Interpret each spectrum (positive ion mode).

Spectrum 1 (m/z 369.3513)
x=69.070 y=26 [C5H9+]
x=81.070 y=51 [C6H9+]
x=93.070 y=26 [C7H9+]
x=95.086 y=49 [C7H11+]
x=105.070 y=26 [C8H9+]
x=109.101 y=41 [C8H13+]
x=135.117 y=32 [C10H15+]
x=147.117 y=55 [C11H15+]
x=161.132 y=33 [C12H17+]
x=369.351 y=100 [C27H45+ precursor]
Which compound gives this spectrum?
The ion is best explained as C27H45+. Eluted at 87 s.

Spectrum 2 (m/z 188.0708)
x=84.045 y=12 [C4H6NO+]
x=85.029 y=22 [C4H5O2+]
x=114.055 y=21
x=118.065 y=53 [C8H8N+ (C3H2O2 lost)]
x=126.055 y=15
x=142.123 y=12
x=144.081 y=24 [C10H10N+ (CO2 lost)]
x=146.060 y=100 [C9H8NO+ (C2H2O lost)]
x=164.984 y=18
x=188.070 y=37 [C11H10NO2+ precursor]
What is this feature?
The ion is C11H10NO2+. Eluted at 89 s.

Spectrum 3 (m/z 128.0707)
x=53.039 y=12 [C4H5+ (C2H5NO2 lost)]
x=55.019 y=22 [C3H3O+ (C3H7NO lost)]
x=71.050 y=20 [C4H7O+ (C2H3NO lost)]
x=81.034 y=16 [C5H5O+ (CH5NO lost)]
x=82.066 y=31 [C5H8N+ (CH2O2 lost)]
x=84.045 y=100 [C4H6NO+ (C2H4O lost)]
x=99.044 y=10 [C5H7O2+ (CH3N lost)]
x=109.029 y=21
x=110.024 y=13
x=128.071 y=34 [C6H10NO2+ precursor]
What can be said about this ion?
The ion is C6H10NO2+. Eluted at 92 s.

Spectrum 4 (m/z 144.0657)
x=53.039 y=7 [C4H5+ (C2H5NO3 lost)]
x=55.019 y=5 [C3H3O+ (C3H7NO2 lost)]
x=71.050 y=31 [C4H7O+ (C2H3NO2 lost)]
x=81.034 y=10 [C5H5O+ (CH5NO2 lost)]
x=85.029 y=5 [C4H5O2+ (C2H5NO lost)]
x=86.097 y=5
x=98.060 y=10
x=99.044 y=100 [C5H7O2+ (CH3NO lost)]
x=122.019 y=6
x=127.039 y=24 [C6H7O3+ (NH3 lost)]
Identity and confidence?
The ion is C6H10NO3+. Eluted at 92 s.
Structure candidates for C6H6O3 [M+NH4]+, most likely first: 0.08 3-hydroxy-5-methylfuran-2-carbaldehyde, Cc1cc(O)c(C=O)o1; 0.07 2-methyl-5-methylenefuran-3,4-dione, C=C1OC(C)C(=O)C1=O; 0.85 not listed

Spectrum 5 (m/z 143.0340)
x=56.943 y=13
x=70.066 y=10
x=71.050 y=32 [C4H7O+ (C2O3 lost)]
x=72.938 y=12
x=81.034 y=9 [C5H5O+ (CH2O3 lost)]
x=98.060 y=19
x=99.044 y=100 [C5H7O2+ (CO2 lost)]
x=113.964 y=24
x=127.039 y=22
x=143.034 y=54 [C6H7O4+ precursor]
Best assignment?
The ion is C6H7O4+. Eluted at 93 s.

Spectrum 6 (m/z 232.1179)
x=55.055 y=9 [C4H7+]
x=56.965 y=6
x=70.066 y=11 [C4H8N+]
x=72.081 y=100 [C4H10N+]
x=84.081 y=9 [C5H10N+]
x=84.960 y=10
x=86.097 y=75 [C5H12N+]
x=116.071 y=6 [C5H10NO2+]
x=216.122 y=8
x=232.117 y=15 [C10H18NO5+ precursor]
What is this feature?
Tentative composition C10H18NO5+. Another ion of the same compound would help confirm this. Eluted at 101 s.

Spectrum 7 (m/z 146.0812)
x=53.039 y=8 [C4H5+ (C2H7NO3 lost)]
x=57.034 y=8 [C3H5O+ (C3H7NO2 lost)]
x=71.050 y=34 [C4H7O+ (C2H5NO2 lost)]
x=81.034 y=11 [C5H5O+ (CH7NO2 lost)]
x=85.029 y=6 [C4H5O2+ (C2H7NO lost)]
x=99.044 y=100 [C5H7O2+ (CH5NO lost)]
x=100.048 y=6
x=122.019 y=7
x=127.039 y=19
x=146.081 y=5 [C6H12NO3+ precursor]
What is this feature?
The ion is C6H12NO3+. Eluted at 103 s.

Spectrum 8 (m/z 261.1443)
x=56.965 y=15
x=57.071 y=16 [C4H9+]
x=67.055 y=15 [C5H7+]
x=81.070 y=22 [C6H9+]
x=84.045 y=56 [C4H6NO+]
x=86.097 y=100 [C5H12N+]
x=93.070 y=14 [C7H9+]
x=95.086 y=21 [C7H11+]
x=132.102 y=60 [C6H14NO2+]
x=145.086 y=26 [C7H13O3+]
Which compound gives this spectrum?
Ion C11H21N2O5+, likely [M+H]+ of C11H20N2O5; structure open. Eluted at 112 s.
Structure candidates for C11H20N2O5 [M+H]+, most likely first: 0.18 gamma-Glutamylleucine, CC(C)CC(NC(=O)CCC(N)C(=O)O)C(=O)O; 0.15 gamma-Glu-Ile, CCC(C)C(NC(=O)CCC(N)C(=O)O)C(=O)O; 0.12 2-[[(4S)-4-amino-4-carboxybutanoyl]amino]hexanoic acid, CCCCC(NC(=O)CCC(N)C(=O)O)C(=O)O; 0.55 not listed

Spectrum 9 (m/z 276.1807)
x=56.965 y=15
x=69.070 y=14 [C5H9+]
x=85.029 y=100 [C4H5O2+]
x=95.086 y=14 [C7H11+]
x=172.952 y=19
x=234.952 y=15
x=252.917 y=19
x=254.910 y=26
x=256.899 y=17
x=276.180 y=59 [C13H26NO5+ precursor]
What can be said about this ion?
acylcarnitine; CAR 6:0;O; C13H25NO5; [M+H]+. Eluted at 112 s.

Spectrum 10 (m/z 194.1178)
x=58.066 y=26 [C3H8N+]
x=89.060 y=17
x=107.049 y=18 [C7H7O+ (C4H9NO lost)]
x=120.081 y=10 [C8H10N+ (C3H6O2 lost)]
x=135.044 y=90 [C8H7O2+ (C3H9N lost)]
x=138.066 y=23
x=154.941 y=10
x=172.952 y=22
x=188.924 y=9
x=194.117 y=100 [C11H16NO2+ precursor]
What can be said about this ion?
The ion is C11H16NO2+. Eluted at 118 s.

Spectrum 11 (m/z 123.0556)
x=56.965 y=1
x=78.034 y=1 [C5H4N+ (CH3NO lost)]
x=80.050 y=19 [C5H6N+ (HNCO lost)]
x=81.053 y=1
x=81.070 y=1
x=95.049 y=3
x=96.045 y=7 [C5H6NO+ (HCN lost)]
x=105.070 y=2
x=106.029 y=1 [C6H4NO+ (NH3 lost)]
x=123.055 y=100 [C6H7N2O+ precursor]
Identity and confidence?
C6H6N2O, seen as [M+H]+. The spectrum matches Nicotinamide, NC(=O)c1cccnc1 (MSI level 2). Ambiguous: Isonicotinamide (NC(=O)c1ccncc1) fits too. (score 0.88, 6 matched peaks). Eluted at 121 s.

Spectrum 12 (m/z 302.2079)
x=69.070 y=9 [C5H9+]
x=81.070 y=2
x=86.097 y=100 [C5H12N+]
x=87.100 y=5
x=132.102 y=8 [C6H14NO2+]
x=143.118 y=7 [C7H15N2O+]
x=171.113 y=11 [C8H15N2O2+]
x=189.123 y=10 [C8H17N2O3+]
x=238.180 y=8
x=256.190 y=15
Best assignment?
Ion C14H28N3O4+, likely [M+H]+ of C14H27N3O4; structure open. Eluted at 137 s.

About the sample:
Source: Mus musculus
Acquired on: Q Exactive Plus
Preparation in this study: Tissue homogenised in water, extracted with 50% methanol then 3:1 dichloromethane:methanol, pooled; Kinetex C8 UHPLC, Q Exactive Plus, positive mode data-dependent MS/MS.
Strain: C3H/HeJ
Time: 17 days after infection
Material: oesophagus
Method: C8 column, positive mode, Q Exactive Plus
Treatment: uninfected, no treatment
Health: healthy
Project: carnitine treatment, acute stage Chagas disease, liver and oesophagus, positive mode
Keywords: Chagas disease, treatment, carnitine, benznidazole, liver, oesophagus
